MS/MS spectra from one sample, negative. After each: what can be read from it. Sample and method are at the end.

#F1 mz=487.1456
strong (>30%): 148.053 [C9H8O2-•] 163.076 [C10H11O2-] 175.040 [C10H7O3-] 235.061 [C12H11O5-] 263.092 289.072 [C15H13O6-]
medium (5-30%): 59.014 [C2H3O2-] 71.014 [C3H3O2-] 89.024 [C3H5O3-] 111.009 [C5H3O3-] 113.025 [C5H5O3-] 134.037 [C8H6O2-•] 149.061 [C9H9O2-] 163.040 [C9H7O3-] 176.048 [C10H8O3-•] 191.071 [C11H11O3-] 230.058 233.083 [C13H13O4-] 245.081 307.082 425.145 [C20H25O10-] 469.134
Call: Ion C21H27O13-, likely [M-H]- of C21H28O13; structure open. Estimated probability 0.99. CE 27.5.

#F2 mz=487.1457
strong (>30%): 59.014 [C2H3O2-] 71.014 [C3H3O2-] 89.024 [C3H5O3-] 307.082 [C15H15O7-]
medium (5-30%): 73.029 [C3H5O2-] 85.030 [C4H5O2-] 101.024 [C4H5O3-] 113.025 [C5H5O3-] 119.035 [C4H7O4-] 134.037 163.040 [C9H7O3-] 177.055 [C10H9O3-] 179.056 [C6H11O6-] 190.027 203.071 [C12H11O3-] 205.051 [C11H9O4-] 218.058 [C12H10O4-•] 233.082 [C13H13O4-] 245.082 [C14H13O4-] 247.061 [C13H11O5-] 277.071 443.190
Call: Ion C21H27O13-, likely [M-H]- of C21H28O13; structure open. Estimated probability 0.99. CE 27.5.

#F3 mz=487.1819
strong (>30%): 59.014 [C2H3O2-] 153.092 [C9H13O2-] 221.118 [C13H17O3-] 427.124 [C19H23O11-]
medium (5-30%): 69.885 71.014 [C3H3O2-] 73.030 [C3H5O2-] 83.014 [C4H3O2-] 85.030 [C4H5O2-] 101.024 [C4H5O3-] 138.069 [C8H10O2-•] 148.053 [C9H8O2-•] 163.076 [C10H11O2-] 165.092 [C10H13O2-] 175.040 [C10H7O3-] 188.048 [C11H8O3-•] 221.083 [C12H13O4-] 239.129 [C13H19O4-] 247.061 303.072 [C12H15O9-] 307.083 [C15H15O7-] 383.134
Call: Ion C22H31O12-, likely [M-H]- of C22H32O12; structure open. Estimated probability 0.91. CE 27.5.

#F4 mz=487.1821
strong (>30%): 59.014 [C2H3O2-] 85.029 [C4H5O2-] 103.040 [C4H7O3-] 265.093 [C10H17O8-] 443.192 487.181 [C22H31O12- precursor]
medium (5-30%): 57.035 [C3H5O-] 71.014 [C3H3O2-] 71.050 [C4H7O-] 73.029 [C3H5O2-] 89.024 [C3H5O3-] 96.960 101.024 [C4H5O3-] 113.025 [C5H5O3-] 119.035 [C4H7O4-] 121.066 [C8H9O-] 151.113 [C10H15O-] 177.092 [C11H13O2-] 195.103 [C11H15O3-] 219.102 413.143
weak (<5%): 83.013 [C4H3O2-]
Call: The ion is C22H31O12-. Estimated probability 1.00. CE 27.5.

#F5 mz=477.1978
strong (>30%): 88.988 [C2HO4-]
medium (5-30%): 59.014 [C2H3O2-] 60.993 [CHO3-] 71.014 [C3H3O2-] 89.024 [C3H5O3-] 123.045 [C7H7O2-]
weak (<5%): 61.988 85.030 101.024 134.038 165.055 [C9H9O3-] 169.123 193.051 [C10H9O4-] 197.118 271.098 389.123
Call: The ion is C21H33O12-. Estimated probability 0.95. CE 27.5.

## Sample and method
Organism listed for the study: Melia azedarach
Acquired on: Q Exactive
Data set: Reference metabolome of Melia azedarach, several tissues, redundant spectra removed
